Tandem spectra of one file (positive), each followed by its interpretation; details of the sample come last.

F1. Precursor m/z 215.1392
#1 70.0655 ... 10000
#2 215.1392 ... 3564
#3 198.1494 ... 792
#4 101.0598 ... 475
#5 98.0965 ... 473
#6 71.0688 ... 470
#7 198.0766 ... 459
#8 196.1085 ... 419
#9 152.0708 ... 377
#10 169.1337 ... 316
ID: C10H19N2O3+; most likely C10H18N2O3 as [M+H]+. No structure assigned. Likely class: Carboxylic acids and derivatives. Confidence 0.94. Observed at 0.4 min.
Peaks: 215.1392: C10H19N2O3+ precursor; 101.0598: C5H9O2+; 98.0965: C6H12N+; 70.0655: C4H8N+
Candidates for C10H18N2O3 [M+H]+, with the chance of each: H-Pro-Val-OH, CC(C)C(NC(=O)C1CCCN1)C(=O)O, p=15%; not listed, p=85%

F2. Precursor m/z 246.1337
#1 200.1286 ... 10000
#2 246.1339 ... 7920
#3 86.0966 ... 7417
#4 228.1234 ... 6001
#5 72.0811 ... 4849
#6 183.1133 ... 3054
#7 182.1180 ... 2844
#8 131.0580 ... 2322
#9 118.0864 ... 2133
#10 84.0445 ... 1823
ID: The ion is C11H20NO5+. Likely class: Carboxylic acids and derivatives. Confidence 0.95. Observed at 0.4 min.
Peaks: 246.1339: C11H20NO5+ precursor; 228.1234: C11H18NO4+; 200.1286: C10H18NO3+; 182.1180: C10H16NO2+; 118.0864: C5H12NO2+; 86.0966: C5H12N+; 84.0445: C4H6NO+; 72.0811: C4H10N+

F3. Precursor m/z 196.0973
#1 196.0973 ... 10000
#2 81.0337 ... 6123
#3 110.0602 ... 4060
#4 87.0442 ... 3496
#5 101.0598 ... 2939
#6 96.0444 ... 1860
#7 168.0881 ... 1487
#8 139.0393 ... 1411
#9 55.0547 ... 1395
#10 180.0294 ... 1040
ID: The ion is C10H14NO3+. Confidence 0.99. Observed at 0.4 min.
Peaks: 196.0973: C10H14NO3+ precursor; 139.0393: C7H7O3+; 110.0602: C6H8NO+; 101.0598: C5H9O2+; 96.0444: C5H6NO+; 87.0442: C4H7O2+; 81.0337: C5H5O+; 55.0547: C4H7+
Candidates, with the chance of each: 1-(furan-2-ylmethyl)pyrrolidine-2-carboxylic acid, O=C(O)C1CCCN1Cc1ccco1 as [M+H]+, p=24%; Difurfuryl ether, c1coc(COCc2ccco2)c1 as [M+NH4]+, p=7%; not listed, p=69%

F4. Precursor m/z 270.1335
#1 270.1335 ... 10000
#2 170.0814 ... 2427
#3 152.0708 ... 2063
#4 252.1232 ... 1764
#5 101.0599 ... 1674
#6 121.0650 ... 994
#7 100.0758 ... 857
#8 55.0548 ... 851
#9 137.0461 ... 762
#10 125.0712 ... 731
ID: The ion is C13H20NO5+. This ion alone may not settle the call. Confidence 0.93. Observed at 0.4 min.
Peaks: 270.1335: C13H20NO5+ precursor; 252.1232: C13H18NO4+; 170.0814: C8H12NO3+; 152.0708: C8H10NO2+; 121.0650: C8H9O+; 101.0599: C5H9O2+; 100.0758: C5H10NO+; 55.0548: C4H7+

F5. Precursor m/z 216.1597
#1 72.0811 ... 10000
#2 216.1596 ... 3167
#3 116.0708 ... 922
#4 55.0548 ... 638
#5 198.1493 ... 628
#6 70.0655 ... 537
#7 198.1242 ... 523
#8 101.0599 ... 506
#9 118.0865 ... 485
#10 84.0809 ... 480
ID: C11H22NO3+; most likely C11H21NO3 as [M+H]+. No structure assigned. Likely class: Carboxylic acids and derivatives. Confidence 0.82. Observed at 0.4 min.
Peaks: 216.1596: C11H22NO3+ precursor; 198.1493: C11H20NO2+; 118.0865: C5H12NO2+; 116.0708: C5H10NO2+; 101.0599: C5H9O2+; 84.0809: C5H10N+; 72.0811: C4H10N+; 70.0655: C4H8N+; 55.0548: C4H7+

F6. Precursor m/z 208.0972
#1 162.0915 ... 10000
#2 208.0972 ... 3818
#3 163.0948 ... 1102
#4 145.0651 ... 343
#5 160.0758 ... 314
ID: C11H14NO3+; most likely C11H13NO3 as [M+H]+. No structure assigned. Likely class: Tetrahydroisoquinolines. Confidence 0.97. Observed at 0.4 min.
Peaks: 208.0972: C11H14NO3+ precursor; 162.0915: C10H12NO+

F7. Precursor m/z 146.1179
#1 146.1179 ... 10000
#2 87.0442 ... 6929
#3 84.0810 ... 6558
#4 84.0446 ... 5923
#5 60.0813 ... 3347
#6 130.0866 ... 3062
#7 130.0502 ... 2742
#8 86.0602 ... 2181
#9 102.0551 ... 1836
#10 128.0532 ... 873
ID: The ion is C7H16NO2+. Confidence 1.00. Observed at 0.5 min.
Peaks: 146.1179: C7H16NO2+ precursor; 130.0866: C6H12NO2+; 102.0551: C4H8NO2+; 87.0442: C4H7O2+; 86.0602: C4H8NO+; 84.0810: C5H10N+; 84.0446: C4H6NO+; 60.0813: C3H10N+

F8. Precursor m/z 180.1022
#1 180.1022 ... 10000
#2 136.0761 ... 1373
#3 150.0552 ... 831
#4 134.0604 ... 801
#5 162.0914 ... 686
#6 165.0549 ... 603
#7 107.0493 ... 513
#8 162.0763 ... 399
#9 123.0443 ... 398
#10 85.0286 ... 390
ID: C10H14NO2+; most likely C10H13NO2 as [M+H]+. No structure assigned. Confidence 0.84. Observed at 0.5 min.
Peaks: 180.1022: C10H14NO2+ precursor; 162.0914: C10H12NO+; 150.0552: C8H8NO2+; 136.0761: C8H10NO+; 134.0604: C8H8NO+; 123.0443: C7H7O2+; 107.0493: C7H7O+; 85.0286: C4H5O2+

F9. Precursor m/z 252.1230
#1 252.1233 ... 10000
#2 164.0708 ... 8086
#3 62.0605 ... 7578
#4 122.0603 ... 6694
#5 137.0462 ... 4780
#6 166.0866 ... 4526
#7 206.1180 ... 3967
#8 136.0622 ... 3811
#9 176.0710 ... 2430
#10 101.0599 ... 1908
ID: C13H18NO4+; most likely C13H17NO4 as [M+H]+. No structure assigned. Confidence 0.93. Observed at 0.5 min.
Peaks: 252.1233: C13H18NO4+ precursor; 206.1180: C12H16NO2+; 176.0710: C10H10NO2+; 166.0866: C9H12NO2+; 164.0708: C9H10NO2+; 122.0603: C7H8NO+; 101.0599: C5H9O2+; 62.0605: C2H8NO+

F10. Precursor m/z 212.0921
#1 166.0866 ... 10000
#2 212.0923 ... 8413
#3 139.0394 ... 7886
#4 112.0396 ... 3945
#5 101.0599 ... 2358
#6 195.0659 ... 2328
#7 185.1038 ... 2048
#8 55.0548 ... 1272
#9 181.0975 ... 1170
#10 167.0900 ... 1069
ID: The ion is C10H14NO4+. Confidence 1.00. Observed at 0.5 min.
Peaks: 212.0923: C10H14NO4+ precursor; 195.0659: C10H11O4+; 166.0866: C9H12NO2+; 139.0394: C7H7O3+; 112.0396: C5H6NO2+; 101.0599: C5H9O2+; 55.0548: C4H7+

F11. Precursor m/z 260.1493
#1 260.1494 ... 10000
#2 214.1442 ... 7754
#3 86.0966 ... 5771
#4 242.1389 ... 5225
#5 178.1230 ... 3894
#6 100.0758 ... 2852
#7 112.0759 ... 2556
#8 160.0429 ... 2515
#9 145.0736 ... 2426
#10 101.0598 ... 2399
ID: The ion is C12H22NO5+. Confidence 1.00. Observed at 0.5 min.
Peaks: 260.1494: C12H22NO5+ precursor; 242.1389: C12H20NO4+; 214.1442: C11H20NO3+; 178.1230: C11H16NO+; 112.0759: C6H10NO+; 101.0598: C5H9O2+; 100.0758: C5H10NO+; 86.0966: C5H12N+

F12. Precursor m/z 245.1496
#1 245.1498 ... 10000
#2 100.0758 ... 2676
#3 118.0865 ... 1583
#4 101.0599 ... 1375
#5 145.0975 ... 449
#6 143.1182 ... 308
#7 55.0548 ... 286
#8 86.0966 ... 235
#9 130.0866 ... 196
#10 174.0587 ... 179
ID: The ion is C11H21N2O4+. Confidence 0.98. Observed at 0.5 min.
Peaks: 245.1498: C11H21N2O4+ precursor; 145.0975: C6H13N2O2+; 143.1182: C7H15N2O+; 130.0866: C6H12NO2+; 118.0865: C5H12NO2+; 101.0599: C5H9O2+; 100.0758: C5H10NO+; 86.0966: C5H12N+; 55.0548: C4H7+

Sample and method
Source: Homo sapiens
Acquired on: Q Exactive
Study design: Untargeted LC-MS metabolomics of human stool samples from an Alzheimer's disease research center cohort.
Material: stool
Study: U19 Stanford ADRC Samples
